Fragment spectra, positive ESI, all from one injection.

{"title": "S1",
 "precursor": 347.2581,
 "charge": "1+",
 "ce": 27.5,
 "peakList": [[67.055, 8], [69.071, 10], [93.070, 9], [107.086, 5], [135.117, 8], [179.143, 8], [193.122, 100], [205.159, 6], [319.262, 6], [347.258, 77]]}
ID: Composition C22H35O3+; not identified further.
Fragment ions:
  m/z 67.055 C5H7+
  m/z 69.071 C5H9+
  m/z 93.070 C7H9+
  m/z 107.086 C8H11+
  m/z 135.117 C10H15+
  m/z 179.143 C12H19O+
  m/z 193.122 C12H17O2+
  m/z 205.159 C14H21O+
  m/z 347.258 C22H35O3+ (precursor)

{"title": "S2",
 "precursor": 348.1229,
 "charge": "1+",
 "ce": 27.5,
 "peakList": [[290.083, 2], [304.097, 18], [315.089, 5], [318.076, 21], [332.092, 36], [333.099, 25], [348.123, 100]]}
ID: Level 2: Chelerythrine | C21H18NO4 | [M]+ | COc1ccc2c(c[n+](C)c3c4cc5c(cc4ccc23)OCO5)c1OC.
Fragment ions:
  m/z 304.097 C19H14NO3+ loss of C2H4O
  m/z 315.089 C20H13NO3+•
  m/z 318.076 C19H12NO4+ loss of C2H6
  m/z 332.092 C20H14NO4+ loss of CH4
  m/z 333.099 C20H15NO4+•
  m/z 348.123 C21H18NO4+ (precursor)

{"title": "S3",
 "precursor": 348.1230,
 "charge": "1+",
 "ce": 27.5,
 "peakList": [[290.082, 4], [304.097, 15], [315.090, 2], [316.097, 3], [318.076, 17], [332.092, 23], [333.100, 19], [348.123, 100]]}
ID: Chelerythrine, C21H18NO4, [M]+, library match (level 2). SMILES COc1ccc2c(c[n+](C)c3c4cc5c(cc4ccc23)OCO5)c1OC. Class: Alkaloids and derivatives > Benzophenanthridine alkaloids.
Fragment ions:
  m/z 290.082 C18H12NO3+ loss of C3H6O
  m/z 304.097 C19H14NO3+ loss of C2H4O
  m/z 316.097 C20H14NO3+ loss of CH4O
  m/z 318.076 C19H12NO4+ loss of C2H6
  m/z 332.092 C20H14NO4+ loss of CH4
  m/z 333.100 C20H15NO4+•
  m/z 348.123 C21H18NO4+ (precursor)

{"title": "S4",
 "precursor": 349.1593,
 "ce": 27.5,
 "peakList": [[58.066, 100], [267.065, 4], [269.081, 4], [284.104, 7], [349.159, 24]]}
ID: Not annotated.

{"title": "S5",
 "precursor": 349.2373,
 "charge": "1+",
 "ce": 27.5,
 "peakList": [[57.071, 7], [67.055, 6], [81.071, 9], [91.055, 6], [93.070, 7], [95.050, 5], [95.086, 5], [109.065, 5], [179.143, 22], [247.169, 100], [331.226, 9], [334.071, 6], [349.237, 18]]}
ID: Likely formula C21H32O4 ([M+H]+, ion C21H33O4+).
Fragment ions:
  m/z 57.071 C4H9+
  m/z 67.055 C5H7+
  m/z 81.071 C6H9+
  m/z 91.055 C7H7+
  m/z 93.070 C7H9+
  m/z 95.050 C6H7O+
  m/z 95.086 C7H11+
  m/z 109.065 C7H9O+
  m/z 179.143 C12H19O+
  m/z 247.169 C16H23O2+
  m/z 331.226 C21H31O3+ loss of H2O
  m/z 349.237 C21H33O4+ (precursor)

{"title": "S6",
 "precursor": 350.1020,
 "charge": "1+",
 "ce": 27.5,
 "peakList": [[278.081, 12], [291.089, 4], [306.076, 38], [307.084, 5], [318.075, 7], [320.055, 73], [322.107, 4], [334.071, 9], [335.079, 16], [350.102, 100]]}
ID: Likely formula C20H15NO5 ([M+H]+, ion C20H16NO5+).
Fragment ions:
  m/z 278.081 C17H12NO3+ loss of C3H4O2
  m/z 306.076 C18H12NO4+ loss of C2H4O
  m/z 318.075 C19H12NO4+ loss of CH4O
  m/z 320.055 C18H10NO5+ loss of C2H6
  m/z 322.107 C19H16NO4+ loss of CO
  m/z 334.071 C19H12NO5+ loss of CH4
  m/z 335.079 C19H13NO5+•
  m/z 350.102 C20H16NO5+ (precursor)

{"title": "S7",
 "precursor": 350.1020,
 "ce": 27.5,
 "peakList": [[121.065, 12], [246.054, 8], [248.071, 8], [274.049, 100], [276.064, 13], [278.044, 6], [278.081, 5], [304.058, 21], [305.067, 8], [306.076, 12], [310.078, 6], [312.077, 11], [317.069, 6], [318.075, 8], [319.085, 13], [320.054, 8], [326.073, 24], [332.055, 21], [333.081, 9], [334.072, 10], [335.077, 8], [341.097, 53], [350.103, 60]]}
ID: No annotation.

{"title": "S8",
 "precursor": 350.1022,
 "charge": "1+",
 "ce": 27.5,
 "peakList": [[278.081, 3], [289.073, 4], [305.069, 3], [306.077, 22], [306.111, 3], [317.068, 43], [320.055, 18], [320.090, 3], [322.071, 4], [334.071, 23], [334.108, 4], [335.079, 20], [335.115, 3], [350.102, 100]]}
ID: Likely formula C20H15NO5 ([M+H]+, ion C20H16NO5+).
Fragment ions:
  m/z 278.081 C17H12NO3+ loss of C3H4O2
  m/z 306.077 C18H12NO4+ loss of C2H4O
  m/z 317.068 C19H11NO4+•
  m/z 320.055 C18H10NO5+ loss of C2H6
  m/z 322.071 C18H12NO5+ loss of C2H4
  m/z 334.071 C19H12NO5+ loss of CH4
  m/z 335.079 C19H13NO5+•
  m/z 350.102 C20H16NO5+ (precursor)
Ranked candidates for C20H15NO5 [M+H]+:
  COc1ccc2c(c1OC)c(=O)[nH]c1c3cc4c(cc3ccc21)OCO4 0.31
  something else 0.69

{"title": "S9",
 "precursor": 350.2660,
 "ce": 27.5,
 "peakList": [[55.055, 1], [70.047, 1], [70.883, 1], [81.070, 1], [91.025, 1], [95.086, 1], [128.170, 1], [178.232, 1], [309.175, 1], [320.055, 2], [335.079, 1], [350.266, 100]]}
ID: Unknown.

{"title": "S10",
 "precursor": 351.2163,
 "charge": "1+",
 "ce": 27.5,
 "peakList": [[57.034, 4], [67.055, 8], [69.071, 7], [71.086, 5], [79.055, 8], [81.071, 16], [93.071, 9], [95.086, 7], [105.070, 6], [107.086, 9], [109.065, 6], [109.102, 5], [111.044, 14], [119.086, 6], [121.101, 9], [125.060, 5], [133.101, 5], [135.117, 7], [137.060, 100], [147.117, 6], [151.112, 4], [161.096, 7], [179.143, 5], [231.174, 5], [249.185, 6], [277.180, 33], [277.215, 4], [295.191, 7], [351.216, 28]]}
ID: Composition C20H31O5+; not identified further.
Fragment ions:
  m/z 57.034 C3H5O+
  m/z 67.055 C5H7+
  m/z 69.071 C5H9+
  m/z 71.086 C5H11+
  m/z 79.055 C6H7+
  m/z 81.071 C6H9+
  m/z 93.071 C7H9+
  m/z 95.086 C7H11+
  m/z 105.070 C8H9+
  m/z 107.086 C8H11+
  m/z 109.065 C7H9O+
  m/z 109.102 C8H13+
  m/z 111.044 C6H7O2+
  m/z 119.086 C9H11+
  m/z 121.101 C9H13+
  m/z 125.060 C7H9O2+
  m/z 133.101 C10H13+
  m/z 135.117 C10H15+
  m/z 137.060 C8H9O2+
  m/z 147.117 C11H15+
  m/z 151.112 C10H15O+
  m/z 161.096 C11H13O+
  m/z 179.143 C12H19O+
  m/z 231.174 C16H23O+
  m/z 249.185 C16H25O2+
  m/z 277.180 C17H25O3+ loss of C3H6O2
  m/z 277.215 C18H29O2+ loss of C2H2O3
  m/z 295.191 C17H27O4+ loss of C3H4O
  m/z 351.216 C20H31O5+ (precursor)

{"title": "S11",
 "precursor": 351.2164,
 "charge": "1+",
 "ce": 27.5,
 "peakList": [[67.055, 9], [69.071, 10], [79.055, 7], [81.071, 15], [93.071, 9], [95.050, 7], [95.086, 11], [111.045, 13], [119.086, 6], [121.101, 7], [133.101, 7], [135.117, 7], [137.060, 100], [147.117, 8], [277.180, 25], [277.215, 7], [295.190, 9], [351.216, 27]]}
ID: Composition C20H31O5+; not identified further.
Fragment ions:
  m/z 67.055 C5H7+
  m/z 69.071 C5H9+
  m/z 79.055 C6H7+
  m/z 81.071 C6H9+
  m/z 93.071 C7H9+
  m/z 95.050 C6H7O+
  m/z 95.086 C7H11+
  m/z 111.045 C6H7O2+
  m/z 119.086 C9H11+
  m/z 121.101 C9H13+
  m/z 133.101 C10H13+
  m/z 135.117 C10H15+
  m/z 137.060 C8H9O2+
  m/z 147.117 C11H15+
  m/z 277.180 C17H25O3+ loss of C3H6O2
  m/z 295.190 C17H27O4+ loss of C3H4O
  m/z 351.216 C20H31O5+ (precursor)

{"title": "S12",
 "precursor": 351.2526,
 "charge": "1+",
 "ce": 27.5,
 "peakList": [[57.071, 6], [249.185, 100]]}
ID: Composition C21H35O4+; not identified further.
Fragment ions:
  m/z 57.071 C4H9+
  m/z 249.185 C16H25O2+

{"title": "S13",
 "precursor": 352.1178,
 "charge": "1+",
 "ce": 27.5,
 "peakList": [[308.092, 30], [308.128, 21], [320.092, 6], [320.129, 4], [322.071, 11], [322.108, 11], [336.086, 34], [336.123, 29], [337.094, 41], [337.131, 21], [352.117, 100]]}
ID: Composition C20H18NO5+; not identified further.
Fragment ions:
  m/z 308.092 C18H14NO4+ loss of C2H4O
  m/z 308.128 C19H18NO3+ loss of CO2
  m/z 320.092 C19H14NO4+ loss of CH4O
  m/z 322.071 C18H12NO5+ loss of C2H6
  m/z 322.108 C19H16NO4+ loss of CH2O
  m/z 336.086 C19H14NO5+ loss of CH4
  m/z 337.094 C19H15NO5+•
  m/z 352.117 C20H18NO5+ (precursor)

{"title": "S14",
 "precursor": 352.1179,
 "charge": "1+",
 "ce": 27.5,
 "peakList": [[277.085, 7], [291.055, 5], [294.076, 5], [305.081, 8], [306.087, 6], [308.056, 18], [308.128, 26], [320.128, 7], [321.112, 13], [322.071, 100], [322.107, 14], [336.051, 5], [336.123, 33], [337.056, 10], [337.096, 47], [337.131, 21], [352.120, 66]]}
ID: Composition C20H18NO5+; not identified further.
Fragment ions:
  m/z 277.085 C18H13O3+ loss of C2H5NO2
  m/z 294.076 C17H12NO4+ loss of C3H6O
  m/z 305.081 C19H13O4+ loss of CH5NO
  m/z 308.056 C17H10NO5+ loss of C3H8
  m/z 308.128 C19H18NO3+ loss of CO2
  m/z 322.071 C18H12NO5+ loss of C2H6
  m/z 322.107 C19H16NO4+ loss of CH2O
  m/z 337.096 C19H15NO5+•
  m/z 352.120 C20H18NO5+ (precursor)

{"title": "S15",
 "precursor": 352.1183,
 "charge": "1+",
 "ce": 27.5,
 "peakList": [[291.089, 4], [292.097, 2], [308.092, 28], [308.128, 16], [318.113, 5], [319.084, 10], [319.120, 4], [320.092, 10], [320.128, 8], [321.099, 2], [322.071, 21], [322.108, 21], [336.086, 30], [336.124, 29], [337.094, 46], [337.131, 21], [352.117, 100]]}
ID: Composition C20H18NO5+; not identified further.
Fragment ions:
  m/z 292.097 C18H14NO3+ loss of C2H4O2
  m/z 308.092 C18H14NO4+ loss of C2H4O
  m/z 308.128 C19H18NO3+ loss of CO2
  m/z 319.084 C19H13NO4+•
  m/z 320.092 C19H14NO4+ loss of CH4O
  m/z 322.071 C18H12NO5+ loss of C2H6
  m/z 322.108 C19H16NO4+ loss of CH2O
  m/z 336.086 C19H14NO5+ loss of CH4
  m/z 337.094 C19H15NO5+•
  m/z 352.117 C20H18NO5+ (precursor)

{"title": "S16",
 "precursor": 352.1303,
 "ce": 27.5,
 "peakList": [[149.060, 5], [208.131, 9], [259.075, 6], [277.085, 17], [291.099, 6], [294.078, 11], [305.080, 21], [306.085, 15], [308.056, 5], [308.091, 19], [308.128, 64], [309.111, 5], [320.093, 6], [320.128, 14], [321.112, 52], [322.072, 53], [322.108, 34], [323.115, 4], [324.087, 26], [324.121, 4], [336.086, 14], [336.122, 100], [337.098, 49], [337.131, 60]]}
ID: No annotation.

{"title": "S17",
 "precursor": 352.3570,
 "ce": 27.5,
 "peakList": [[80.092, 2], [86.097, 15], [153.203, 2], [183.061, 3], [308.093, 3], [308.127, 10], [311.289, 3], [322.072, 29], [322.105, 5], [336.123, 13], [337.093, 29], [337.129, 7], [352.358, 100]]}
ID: No confident match or formula.

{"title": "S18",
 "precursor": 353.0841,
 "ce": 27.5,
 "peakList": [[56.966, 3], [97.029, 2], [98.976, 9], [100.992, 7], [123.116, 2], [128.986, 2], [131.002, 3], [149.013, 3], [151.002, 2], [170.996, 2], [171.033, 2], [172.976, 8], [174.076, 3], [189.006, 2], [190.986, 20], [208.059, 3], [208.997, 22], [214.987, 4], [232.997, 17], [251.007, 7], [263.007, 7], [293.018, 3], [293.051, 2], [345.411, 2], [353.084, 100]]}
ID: No confident match or formula.

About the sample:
Organism listed for the study: Coptis chinensis
MS platform: Q Exactive
Title: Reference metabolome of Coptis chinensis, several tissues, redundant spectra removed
